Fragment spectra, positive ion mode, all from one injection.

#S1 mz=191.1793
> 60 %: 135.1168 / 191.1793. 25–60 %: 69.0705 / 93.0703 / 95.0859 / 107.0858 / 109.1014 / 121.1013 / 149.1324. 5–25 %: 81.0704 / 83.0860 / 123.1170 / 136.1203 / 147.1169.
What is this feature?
Composition C14H23+; not identified further. (p = 1.00). It comes off at 597 s.
Peaks:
69.0705 = C5H9+ (loss of C9H14)
81.0704 = C6H9+ (loss of C8H14)
83.0860 = C6H11+ (loss of C8H12)
93.0703 = C7H9+ (loss of C7H14)
95.0859 = C7H11+ (loss of C7H12)
107.0858 = C8H11+ (loss of C6H12)
109.1014 = C8H13+ (loss of C6H10)
121.1013 = C9H13+ (loss of C5H10)
123.1170 = C9H15+ (loss of C5H8)
135.1168 = C10H15+ (loss of C4H8)
147.1169 = C11H15+ (loss of C3H8)
149.1324 = C11H17+ (loss of C3H6)
191.1793 = C14H23+ (precursor)

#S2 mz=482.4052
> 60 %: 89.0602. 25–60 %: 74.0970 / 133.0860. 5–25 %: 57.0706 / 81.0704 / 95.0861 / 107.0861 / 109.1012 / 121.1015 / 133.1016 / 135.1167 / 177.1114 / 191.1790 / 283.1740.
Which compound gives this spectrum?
Composition C25H56NO7+; not identified further. (p = 0.95). It comes off at 611 s.
Peaks:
57.0706 = C4H9+
81.0704 = C6H9+
95.0861 = C7H11+
107.0861 = C8H11+
109.1012 = C8H13+
121.1015 = C9H13+
133.1016 = C10H13+
135.1167 = C10H15+
191.1790 = C14H23+

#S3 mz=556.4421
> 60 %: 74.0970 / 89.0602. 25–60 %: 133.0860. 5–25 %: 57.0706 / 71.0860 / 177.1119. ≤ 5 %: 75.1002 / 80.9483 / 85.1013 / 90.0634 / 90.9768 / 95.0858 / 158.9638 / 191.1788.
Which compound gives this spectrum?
Composition C28H62NO9+; not identified further. (p = 1.00). It comes off at 580 s.
Peaks:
57.0706 = C4H9+
71.0860 = C5H11+
85.1013 = C6H13+
89.0602 = C4H9O2+
133.0860 = C6H13O3+
177.1119 = C8H17O4+

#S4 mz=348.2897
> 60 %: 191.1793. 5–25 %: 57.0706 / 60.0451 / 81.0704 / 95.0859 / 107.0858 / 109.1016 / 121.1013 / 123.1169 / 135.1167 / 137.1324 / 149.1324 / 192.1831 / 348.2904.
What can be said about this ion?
Composition C22H38NO2+; not identified further. (p = 0.96). It comes off at 573 s.
Peaks:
57.0706 = C4H9+
60.0451 = C2H6NO+
81.0704 = C6H9+
95.0859 = C7H11+
107.0858 = C8H11+
109.1016 = C8H13+
121.1013 = C9H13+
123.1169 = C9H15+
135.1167 = C10H15+
137.1324 = C10H17+
149.1324 = C11H17+ (loss of C11H21NO2)
191.1793 = C14H23+ (loss of C8H15NO2)
348.2904 = C22H38NO2+ (precursor)

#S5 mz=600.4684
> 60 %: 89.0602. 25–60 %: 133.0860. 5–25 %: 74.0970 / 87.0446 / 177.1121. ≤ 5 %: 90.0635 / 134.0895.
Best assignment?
[M+NH4]+ of C30H62O10: Polidocanol, CCCCCCCCCCCCOCCOCCOCCOCCOCCOCCOCCOCCOCCO, or an isomer much like it. (p = 0.98). It comes off at 568 s.
Peaks:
87.0446 = C4H7O2+
89.0602 = C4H9O2+
133.0860 = C6H13O3+
177.1121 = C8H17O4+
Ranked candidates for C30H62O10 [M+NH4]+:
Polidocanol, CCCCCCCCCCCCOCCOCCOCCOCCOCCOCCOCCOCCOCCO: 44%
other: 56%

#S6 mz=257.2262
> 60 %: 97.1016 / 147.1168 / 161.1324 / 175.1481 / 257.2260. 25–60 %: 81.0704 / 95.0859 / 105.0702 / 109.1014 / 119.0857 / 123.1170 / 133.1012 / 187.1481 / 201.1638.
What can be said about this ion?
Composition C19H29+; not identified further. (p = 0.99). It comes off at 594 s.
Peaks:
81.0704 = C6H9+ (loss of C13H20)
95.0859 = C7H11+ (loss of C12H18)
97.1016 = C7H13+ (loss of C12H16)
105.0702 = C8H9+ (loss of C11H20)
109.1014 = C8H13+ (loss of C11H16)
119.0857 = C9H11+ (loss of C10H18)
123.1170 = C9H15+ (loss of C10H14)
133.1012 = C10H13+ (loss of C9H16)
147.1168 = C11H15+ (loss of C8H14)
161.1324 = C12H17+ (loss of C7H12)
175.1481 = C13H19+ (loss of C6H10)
187.1481 = C14H19+ (loss of C5H10)
201.1638 = C15H21+ (loss of C4H8)
257.2260 = C19H29+ (precursor)

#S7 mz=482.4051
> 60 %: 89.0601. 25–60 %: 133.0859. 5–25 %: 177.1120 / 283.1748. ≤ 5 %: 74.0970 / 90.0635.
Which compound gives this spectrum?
Likely formula C25H52O7 ([M+NH4]+, ion C25H56NO7+). (p = 0.93). It comes off at 590 s.
Peaks:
283.1748 = C12H27O7+ (loss of C13H29N)
Ranked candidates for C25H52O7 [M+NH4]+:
CCCCCCCCCCCCCOCCOCCOCCOCCOCCOCCO: 21%
CCCCCCCCCCCC(C)OCCOCCOCCOCCOCCOCCO (in silico): 12%
CC(C)CCCCCCCCCCOCCOCCOCCOCCOCCOCCO: 3%
other: 64%

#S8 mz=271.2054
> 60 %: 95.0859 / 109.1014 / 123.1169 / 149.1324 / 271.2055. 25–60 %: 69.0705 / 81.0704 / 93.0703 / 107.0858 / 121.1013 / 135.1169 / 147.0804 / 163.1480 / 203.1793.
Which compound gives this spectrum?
Composition C19H27O+; not identified further. Possibly formed in the source. (p = 1.00). It comes off at 608 s.
Peaks:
69.0705 = C5H9+
81.0704 = C6H9+ (loss of C13H18O)
93.0703 = C7H9+ (loss of C12H18O)
95.0859 = C7H11+ (loss of C12H16O)
107.0858 = C8H11+ (loss of C11H16O)
109.1014 = C8H13+ (loss of C11H14O)
121.1013 = C9H13+ (loss of C10H14O)
123.1169 = C9H15+ (loss of C10H12O)
135.1169 = C10H15+ (loss of C9H12O)
147.0804 = C10H11O+ (loss of C9H16)
149.1324 = C11H17+ (loss of C8H10O)
163.1480 = C12H19+ (loss of C7H8O)
203.1793 = C15H23+ (loss of C4H4O)
271.2055 = C19H27O+ (precursor)

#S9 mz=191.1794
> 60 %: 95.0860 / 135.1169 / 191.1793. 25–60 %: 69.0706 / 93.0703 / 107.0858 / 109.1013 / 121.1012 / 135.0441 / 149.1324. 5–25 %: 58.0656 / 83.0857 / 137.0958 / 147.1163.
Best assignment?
Composition C14H23+; not identified further. (p = 1.00). It comes off at 573 s.
Peaks:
69.0706 = C5H9+ (loss of C9H14)
83.0857 = C6H11+ (loss of C8H12)
93.0703 = C7H9+ (loss of C7H14)
95.0860 = C7H11+ (loss of C7H12)
107.0858 = C8H11+ (loss of C6H12)
109.1013 = C8H13+ (loss of C6H10)
121.1012 = C9H13+ (loss of C5H10)
135.1169 = C10H15+ (loss of C4H8)
147.1163 = C11H15+ (loss of C3H8)
149.1324 = C11H17+ (loss of C3H6)
191.1793 = C14H23+ (precursor)

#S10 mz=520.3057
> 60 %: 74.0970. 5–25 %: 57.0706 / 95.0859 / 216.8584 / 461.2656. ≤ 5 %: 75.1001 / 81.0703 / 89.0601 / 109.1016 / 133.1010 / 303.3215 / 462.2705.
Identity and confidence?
Unassigned. It comes off at 585 s.

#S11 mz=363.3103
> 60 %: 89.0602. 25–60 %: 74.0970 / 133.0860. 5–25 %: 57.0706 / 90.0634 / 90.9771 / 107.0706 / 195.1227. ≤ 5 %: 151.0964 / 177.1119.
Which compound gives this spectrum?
Likely formula C20H42O5 ([M+H]+, ion C20H43O5+). (p = 0.95). It comes off at 576 s.
Peaks:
57.0706 = C4H9+
107.0706 = C4H11O3+
151.0964 = C6H15O4+
195.1227 = C8H19O5+ (loss of C12H24)
Ranked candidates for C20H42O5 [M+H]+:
3,6,9,12-Tetraoxatetracosan-1-ol, CCCCCCCCCCCCOCCOCCOCCOCCO: 30%
2-[2-[2-[2-(3-methylundecoxy)ethoxy]ethoxy]ethoxy]ethanol, CCCCCCCCC(C)CCOCCOCCOCCOCCO: 3%
2-[2-[2-(2-dodecan-2-yloxyethoxy)ethoxy]ethoxy]ethanol, CCCCCCCCCCC(C)OCCOCCOCCOCCO: 3%
other: 64%

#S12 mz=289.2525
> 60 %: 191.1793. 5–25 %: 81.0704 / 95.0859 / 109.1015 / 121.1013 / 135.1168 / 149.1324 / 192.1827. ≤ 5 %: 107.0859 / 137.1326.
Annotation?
Composition C20H33O+; not identified further. (p = 1.00). It comes off at 586 s.
Peaks:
81.0704 = C6H9+
95.0859 = C7H11+ (loss of C13H22O)
107.0859 = C8H11+ (loss of C12H22O)
109.1015 = C8H13+ (loss of C12H20O)
121.1013 = C9H13+ (loss of C11H20O)
135.1168 = C10H15+ (loss of C10H18O)
149.1324 = C11H17+ (loss of C9H16O)
191.1793 = C14H23+ (loss of C6H10O)

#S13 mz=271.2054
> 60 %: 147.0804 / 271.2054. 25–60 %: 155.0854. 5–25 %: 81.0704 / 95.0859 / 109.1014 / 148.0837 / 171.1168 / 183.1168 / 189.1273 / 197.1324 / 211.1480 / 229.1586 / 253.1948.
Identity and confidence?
Composition C19H27O+; not identified further. (p = 1.00). It comes off at 600 s.
Peaks:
81.0704 = C6H9+ (loss of C13H18O)
95.0859 = C7H11+ (loss of C12H16O)
109.1014 = C8H13+ (loss of C11H14O)
147.0804 = C10H11O+ (loss of C9H16)
155.0854 = C12H11+ (loss of C7H16O)
171.1168 = C13H15+ (loss of C6H12O)
183.1168 = C14H15+ (loss of C5H12O)
189.1273 = C13H17O+ (loss of C6H10)
197.1324 = C15H17+ (loss of C4H10O)
211.1480 = C16H19+ (loss of C3H8O)
229.1586 = C16H21O+ (loss of C3H6)
253.1948 = C19H25+ (loss of H2O)
271.2054 = C19H27O+ (precursor)
Ranked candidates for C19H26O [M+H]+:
CC(C)c1ccc2c(c1)C(=O)CC1C(C)CCCC21C (in silico): 7%
1,1,4a-trimethyl-7-propan-2-yl-3,4-dihydro-2H-fluoren-9-ol, CC(C)c1ccc2c(c1)C(O)=C1C(C)(C)CCCC12C: 5%
other: 88%

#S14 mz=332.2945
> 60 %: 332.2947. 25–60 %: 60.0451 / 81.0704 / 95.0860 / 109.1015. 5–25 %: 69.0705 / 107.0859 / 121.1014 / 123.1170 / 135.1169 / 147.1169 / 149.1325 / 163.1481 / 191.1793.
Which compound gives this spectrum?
Composition C22H38NO+; not identified further. (p = 1.00). It comes off at 600 s.
Peaks:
60.0451 = C2H6NO+
69.0705 = C5H9+
81.0704 = C6H9+
95.0860 = C7H11+
107.0859 = C8H11+
109.1015 = C8H13+
121.1014 = C9H13+
123.1170 = C9H15+
135.1169 = C10H15+ (loss of C12H23NO)
147.1169 = C11H15+ (loss of C11H23NO)
149.1325 = C11H17+ (loss of C11H21NO)
163.1481 = C12H19+ (loss of C10H19NO)
191.1793 = C14H23+ (loss of C8H15NO)
332.2947 = C22H38NO+ (precursor)

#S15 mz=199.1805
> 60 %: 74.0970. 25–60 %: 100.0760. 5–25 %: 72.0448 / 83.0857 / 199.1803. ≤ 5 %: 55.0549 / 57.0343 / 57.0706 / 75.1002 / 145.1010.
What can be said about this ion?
Likely formula C11H22N2O ([M+H]+, ion C11H23N2O+). Class: Organic carbonic acids and derivatives. (p = 0.94). It comes off at 563 s.
Peaks:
72.0448 = C3H6NO+ (loss of C8H17N)
74.0970 = C4H12N+ (loss of C7H11NO)
83.0857 = C6H11+ (loss of C5H12N2O)
100.0760 = C5H10NO+ (loss of C6H13N)
199.1803 = C11H23N2O+ (precursor)
Ranked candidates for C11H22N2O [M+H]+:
3-cyclohexyl-1,1-diethylurea, CCN(CC)C(=O)NC1CCCCC1: 20%
other: 80%

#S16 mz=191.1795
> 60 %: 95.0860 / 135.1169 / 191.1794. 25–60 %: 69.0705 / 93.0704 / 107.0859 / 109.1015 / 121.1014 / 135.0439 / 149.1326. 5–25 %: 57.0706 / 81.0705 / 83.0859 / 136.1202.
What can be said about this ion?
Composition C14H23+; not identified further. Possibly formed in the source. (p = 1.00). It comes off at 566 s.
Peaks:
57.0706 = C4H9+ (loss of C10H14)
69.0705 = C5H9+ (loss of C9H14)
81.0705 = C6H9+ (loss of C8H14)
83.0859 = C6H11+ (loss of C8H12)
93.0704 = C7H9+ (loss of C7H14)
95.0860 = C7H11+ (loss of C7H12)
107.0859 = C8H11+ (loss of C6H12)
109.1015 = C8H13+ (loss of C6H10)
121.1014 = C9H13+ (loss of C5H10)
135.1169 = C10H15+ (loss of C4H8)
149.1326 = C11H17+ (loss of C3H6)
191.1794 = C14H23+ (precursor)

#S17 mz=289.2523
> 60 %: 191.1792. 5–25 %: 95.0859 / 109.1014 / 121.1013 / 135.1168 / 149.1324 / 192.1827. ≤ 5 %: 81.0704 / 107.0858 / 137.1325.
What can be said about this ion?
Composition C20H33O+; not identified further. (p = 1.00). It comes off at 592 s.
Peaks:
81.0704 = C6H9+
95.0859 = C7H11+ (loss of C13H22O)
107.0858 = C8H11+ (loss of C12H22O)
109.1014 = C8H13+ (loss of C12H20O)
121.1013 = C9H13+ (loss of C11H20O)
135.1168 = C10H15+ (loss of C10H18O)
149.1324 = C11H17+ (loss of C9H16O)
191.1792 = C14H23+ (loss of C6H10O)

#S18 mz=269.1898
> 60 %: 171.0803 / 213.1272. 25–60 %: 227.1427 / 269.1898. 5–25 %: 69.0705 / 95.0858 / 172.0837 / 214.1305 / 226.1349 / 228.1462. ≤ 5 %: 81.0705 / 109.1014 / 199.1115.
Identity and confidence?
Composition C19H25O+; not identified further. (p = 1.00). It comes off at 579 s.
Peaks:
69.0705 = C5H9+
95.0858 = C7H11+ (loss of C12H14O)
171.0803 = C12H11O+ (loss of C7H14)
213.1272 = C15H17O+ (loss of C4H8)
227.1427 = C16H19O+ (loss of C3H6)
269.1898 = C19H25O+ (precursor)

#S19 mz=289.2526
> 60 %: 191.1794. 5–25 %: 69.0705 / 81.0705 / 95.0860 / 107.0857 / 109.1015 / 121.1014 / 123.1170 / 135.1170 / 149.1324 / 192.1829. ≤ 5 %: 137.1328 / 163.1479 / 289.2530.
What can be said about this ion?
Composition C20H33O+; not identified further. (p = 1.00). It comes off at 566 s.
Peaks:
69.0705 = C5H9+
81.0705 = C6H9+
95.0860 = C7H11+ (loss of C13H22O)
107.0857 = C8H11+ (loss of C12H22O)
109.1015 = C8H13+ (loss of C12H20O)
121.1014 = C9H13+ (loss of C11H20O)
123.1170 = C9H15+ (loss of C11H18O)
135.1170 = C10H15+ (loss of C10H18O)
137.1328 = C10H17+ (loss of C10H16O)
149.1324 = C11H17+ (loss of C9H16O)
163.1479 = C12H19+ (loss of C8H14O)
191.1794 = C14H23+ (loss of C6H10O)
289.2530 = C20H33O+ (precursor)

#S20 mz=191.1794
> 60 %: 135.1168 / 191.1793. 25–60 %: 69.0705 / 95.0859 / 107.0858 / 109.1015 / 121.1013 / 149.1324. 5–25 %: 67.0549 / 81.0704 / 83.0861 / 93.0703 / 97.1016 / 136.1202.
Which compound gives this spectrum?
Composition C14H23+; not identified further. (p = 1.00). It comes off at 586 s.
Peaks:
67.0549 = C5H7+ (loss of C9H16)
69.0705 = C5H9+ (loss of C9H14)
81.0704 = C6H9+ (loss of C8H14)
83.0861 = C6H11+ (loss of C8H12)
93.0703 = C7H9+ (loss of C7H14)
95.0859 = C7H11+ (loss of C7H12)
97.1016 = C7H13+ (loss of C7H10)
107.0858 = C8H11+ (loss of C6H12)
109.1015 = C8H13+ (loss of C6H10)
121.1013 = C9H13+ (loss of C5H10)
135.1168 = C10H15+ (loss of C4H8)
149.1324 = C11H17+ (loss of C3H6)
191.1793 = C14H23+ (precursor)

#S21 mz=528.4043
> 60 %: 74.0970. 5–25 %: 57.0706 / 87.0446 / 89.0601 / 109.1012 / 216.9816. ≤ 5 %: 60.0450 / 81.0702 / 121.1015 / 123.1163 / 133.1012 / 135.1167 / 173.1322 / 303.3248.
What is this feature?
Composition C33H54NO4+; not identified further. (p = 0.99). It comes off at 560 s.
Peaks:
57.0706 = C4H9+
87.0446 = C4H7O2+
109.1012 = C8H13+

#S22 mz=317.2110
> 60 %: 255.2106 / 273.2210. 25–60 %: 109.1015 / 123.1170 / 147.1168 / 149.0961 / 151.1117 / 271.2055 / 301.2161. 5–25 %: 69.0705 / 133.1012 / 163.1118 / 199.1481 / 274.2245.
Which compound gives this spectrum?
Best ion formula, uncertain: C20H29O3+. (p = 0.80). It comes off at 559 s.
Peaks:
69.0705 = C5H9+
109.1015 = C8H13+
123.1170 = C9H15+ (loss of C11H14O3)
133.1012 = C10H13+ (loss of C10H16O3)
147.1168 = C11H15+ (loss of C9H14O3)
149.0961 = C10H13O+ (loss of C10H16O2)
151.1117 = C10H15O+ (loss of C10H14O2)
163.1118 = C11H15O+ (loss of C9H14O2)
199.1481 = C15H19+ (loss of C5H10O3)
255.2106 = C19H27+ (loss of CH2O3)
271.2055 = C19H27O+ (loss of CH2O2)
273.2210 = C19H29O+ (loss of CO2)

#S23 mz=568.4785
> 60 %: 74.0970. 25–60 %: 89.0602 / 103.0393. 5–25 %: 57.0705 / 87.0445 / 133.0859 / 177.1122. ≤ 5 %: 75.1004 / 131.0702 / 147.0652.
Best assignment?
Composition C30H66NO8+; not identified further. Class: Organooxygen compounds. (p = 0.97). It comes off at 573 s.
Peaks:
57.0705 = C4H9+
87.0445 = C4H7O2+
103.0393 = C4H7O3+
131.0702 = C6H11O3+
147.0652 = C6H11O4+

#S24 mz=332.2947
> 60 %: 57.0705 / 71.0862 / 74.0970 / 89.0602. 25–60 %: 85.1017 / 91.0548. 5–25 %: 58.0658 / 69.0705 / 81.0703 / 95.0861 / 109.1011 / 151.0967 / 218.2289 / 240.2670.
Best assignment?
Composition C22H38NO+; not identified further. (p = 0.91). It comes off at 585 s.
Peaks:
57.0705 = C4H9+
58.0658 = C3H8N+
69.0705 = C5H9+
71.0862 = C5H11+
74.0970 = C4H12N+
81.0703 = C6H9+
85.1017 = C6H13+
91.0548 = C7H7+
95.0861 = C7H11+
109.1011 = C8H13+

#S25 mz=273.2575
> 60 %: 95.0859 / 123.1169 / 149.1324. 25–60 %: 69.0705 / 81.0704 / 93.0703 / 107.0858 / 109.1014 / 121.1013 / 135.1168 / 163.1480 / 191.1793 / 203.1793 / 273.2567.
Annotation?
Composition C20H33+; not identified further. (p = 1.00). It comes off at 609 s.
Peaks:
69.0705 = C5H9+
81.0704 = C6H9+ (loss of C14H24)
93.0703 = C7H9+ (loss of C13H24)
95.0859 = C7H11+ (loss of C13H22)
107.0858 = C8H11+ (loss of C12H22)
109.1014 = C8H13+ (loss of C12H20)
121.1013 = C9H13+ (loss of C11H20)
123.1169 = C9H15+ (loss of C11H18)
135.1168 = C10H15+ (loss of C10H18)
149.1324 = C11H17+ (loss of C9H16)
163.1480 = C12H19+ (loss of C8H14)
191.1793 = C14H23+ (loss of C6H10)
203.1793 = C15H23+ (loss of C5H10)
273.2567 = C20H33+ (precursor)

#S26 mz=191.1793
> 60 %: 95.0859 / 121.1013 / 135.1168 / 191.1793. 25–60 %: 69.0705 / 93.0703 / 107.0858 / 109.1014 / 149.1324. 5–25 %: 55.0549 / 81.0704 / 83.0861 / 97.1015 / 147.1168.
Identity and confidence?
Composition C14H23+; not identified further. (p = 1.00). It comes off at 609 s.
Peaks:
55.0549 = C4H7+ (loss of C10H16)
69.0705 = C5H9+ (loss of C9H14)
81.0704 = C6H9+ (loss of C8H14)
83.0861 = C6H11+ (loss of C8H12)
93.0703 = C7H9+ (loss of C7H14)
95.0859 = C7H11+ (loss of C7H12)
97.1015 = C7H13+ (loss of C7H10)
107.0858 = C8H11+ (loss of C6H12)
109.1014 = C8H13+ (loss of C6H10)
121.1013 = C9H13+ (loss of C5H10)
135.1168 = C10H15+ (loss of C4H8)
147.1168 = C11H15+ (loss of C3H8)
149.1324 = C11H17+ (loss of C3H6)
191.1793 = C14H23+ (precursor)

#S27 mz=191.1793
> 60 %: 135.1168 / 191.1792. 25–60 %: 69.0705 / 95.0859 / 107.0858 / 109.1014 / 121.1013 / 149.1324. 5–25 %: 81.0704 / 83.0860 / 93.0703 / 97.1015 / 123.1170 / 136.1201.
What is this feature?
Composition C14H23+; not identified further. Possibly formed in the source. (p = 1.00). It comes off at 592 s.
Peaks:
69.0705 = C5H9+ (loss of C9H14)
81.0704 = C6H9+ (loss of C8H14)
83.0860 = C6H11+ (loss of C8H12)
93.0703 = C7H9+ (loss of C7H14)
95.0859 = C7H11+ (loss of C7H12)
97.1015 = C7H13+ (loss of C7H10)
107.0858 = C8H11+ (loss of C6H12)
109.1014 = C8H13+ (loss of C6H10)
121.1013 = C9H13+ (loss of C5H10)
123.1170 = C9H15+ (loss of C5H8)
135.1168 = C10H15+ (loss of C4H8)
149.1324 = C11H17+ (loss of C3H6)
191.1792 = C14H23+ (precursor)

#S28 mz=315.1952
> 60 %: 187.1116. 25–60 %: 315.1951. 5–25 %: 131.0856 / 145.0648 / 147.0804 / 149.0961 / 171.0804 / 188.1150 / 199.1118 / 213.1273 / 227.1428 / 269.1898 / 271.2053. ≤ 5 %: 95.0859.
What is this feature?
[M+H]+ of C20H26O3. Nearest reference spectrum 1,4a-dimethyl-9-oxo-7-propan-2-yl-3,4,10,10a-tetrahydro-2H-phenanthrene-1-carboxylic acid, CC(C)c1ccc2c(c1)C(=O)CC1C(C)(C(=O)O)CCCC21C; the fit is partial, so an isomer is as likely. It comes off at 603 s.
Peaks:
131.0856 = C10H11+ (loss of C10H16O3)
145.0648 = C10H9O+ (loss of C10H18O2)
147.0804 = C10H11O+ (loss of C10H16O2)
149.0961 = C10H13O+ (loss of C10H14O2)
171.0804 = C12H11O+ (loss of C8H16O2)
187.1116 = C13H15O+ (loss of C7H12O2)
199.1118 = C14H15O+ (loss of C6H12O2)
213.1273 = C15H17O+ (loss of C5H10O2)
227.1428 = C16H19O+ (loss of C4H8O2)
269.1898 = C19H25O+ (loss of CH2O2)
271.2053 = C19H27O+ (loss of CO2)
315.1951 = C20H27O3+ (precursor)

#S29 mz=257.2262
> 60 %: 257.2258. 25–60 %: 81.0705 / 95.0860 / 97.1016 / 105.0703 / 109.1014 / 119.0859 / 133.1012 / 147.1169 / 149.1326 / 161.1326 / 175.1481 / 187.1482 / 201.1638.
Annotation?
Composition C19H29+; not identified further. (p = 1.00). It comes off at 611 s.
Peaks:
81.0705 = C6H9+ (loss of C13H20)
95.0860 = C7H11+ (loss of C12H18)
97.1016 = C7H13+ (loss of C12H16)
105.0703 = C8H9+ (loss of C11H20)
109.1014 = C8H13+ (loss of C11H16)
119.0859 = C9H11+ (loss of C10H18)
133.1012 = C10H13+ (loss of C9H16)
147.1169 = C11H15+ (loss of C8H14)
149.1326 = C11H17+ (loss of C8H12)
161.1326 = C12H17+ (loss of C7H12)
175.1481 = C13H19+ (loss of C6H10)
187.1482 = C14H19+ (loss of C5H10)
201.1638 = C15H21+ (loss of C4H8)
257.2258 = C19H29+ (precursor)

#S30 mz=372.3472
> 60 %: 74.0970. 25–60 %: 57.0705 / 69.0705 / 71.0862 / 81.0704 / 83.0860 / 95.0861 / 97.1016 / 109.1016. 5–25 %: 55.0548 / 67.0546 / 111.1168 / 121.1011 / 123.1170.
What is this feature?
Composition C22H46NO3+; not identified further. (p = 0.99). It comes off at 561 s.
Peaks:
55.0548 = C4H7+
57.0705 = C4H9+
67.0546 = C5H7+
69.0705 = C5H9+
71.0862 = C5H11+
81.0704 = C6H9+
83.0860 = C6H11+
95.0861 = C7H11+
97.1016 = C7H13+
109.1016 = C8H13+
111.1168 = C8H15+
121.1011 = C9H13+
123.1170 = C9H15+

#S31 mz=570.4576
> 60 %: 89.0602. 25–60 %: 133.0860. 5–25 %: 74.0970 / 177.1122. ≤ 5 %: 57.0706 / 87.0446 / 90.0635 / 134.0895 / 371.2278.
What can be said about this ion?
Likely formula C29H60O9 ([M+NH4]+, ion C29H64NO9+). Class: Organooxygen compounds. (p = 0.95). It comes off at 586 s.
Peaks:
87.0446 = C4H7O2+
89.0602 = C4H9O2+
133.0860 = C6H13O3+
177.1122 = C8H17O4+
Ranked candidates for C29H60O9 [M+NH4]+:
CCCCCCCCCCCC(C)OCCOCCOCCOCCOCCOCCOCCOCCO: 26%
CCCCCCCCCCCCCOCCOCCOCCOCCOCCOCCOCCOCCO: 14%
CCCCCCCCCCC(CC)OCCOCCOCCOCCOCCOCCOCCOCCO (in silico): 4%
CCCCCCC(CCCCCC)OCCOCCOCCOCCOCCOCCOCCOCCO (in silico): 3%
other: 53%

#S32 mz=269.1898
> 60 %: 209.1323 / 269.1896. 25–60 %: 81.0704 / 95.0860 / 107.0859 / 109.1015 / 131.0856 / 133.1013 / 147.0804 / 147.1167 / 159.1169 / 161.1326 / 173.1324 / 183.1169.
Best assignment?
Composition C19H25O+; not identified further. (p = 0.99). It comes off at 594 s.
Peaks:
81.0704 = C6H9+ (loss of C13H16O)
95.0860 = C7H11+ (loss of C12H14O)
107.0859 = C8H11+ (loss of C11H14O)
109.1015 = C8H13+ (loss of C11H12O)
131.0856 = C10H11+ (loss of C9H14O)
133.1013 = C10H13+ (loss of C9H12O)
147.0804 = C10H11O+ (loss of C9H14)
147.1167 = C11H15+ (loss of C8H10O)
159.1169 = C12H15+ (loss of C7H10O)
161.1326 = C12H17+ (loss of C7H8O)
173.1324 = C13H17+ (loss of C6H8O)
183.1169 = C14H15+ (loss of C5H10O)
209.1323 = C16H17+ (loss of C3H8O)
269.1896 = C19H25O+ (precursor)

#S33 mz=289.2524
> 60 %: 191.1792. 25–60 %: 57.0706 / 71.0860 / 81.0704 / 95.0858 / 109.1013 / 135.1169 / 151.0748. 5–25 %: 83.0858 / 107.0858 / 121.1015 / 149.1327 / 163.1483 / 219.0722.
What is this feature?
Composition C20H33O+; not identified further. (p = 1.00). It comes off at 578 s.
Peaks:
57.0706 = C4H9+
71.0860 = C5H11+
81.0704 = C6H9+
83.0858 = C6H11+
95.0858 = C7H11+ (loss of C13H22O)
107.0858 = C8H11+ (loss of C12H22O)
109.1013 = C8H13+ (loss of C12H20O)
121.1015 = C9H13+ (loss of C11H20O)
135.1169 = C10H15+ (loss of C10H18O)
149.1327 = C11H17+ (loss of C9H16O)
163.1483 = C12H19+ (loss of C8H14O)
191.1792 = C14H23+ (loss of C6H10O)

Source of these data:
Source given for the study: environmental samples
Acquired on: Q Exactive HF
Preparation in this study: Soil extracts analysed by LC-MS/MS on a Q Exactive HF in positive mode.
Setting: forest
Material: forest soil
Method: positive mode LC-MS/MS, Q Exactive HF
Project: Tuebingen Forest Soil Meta-Metabolome
MassIVE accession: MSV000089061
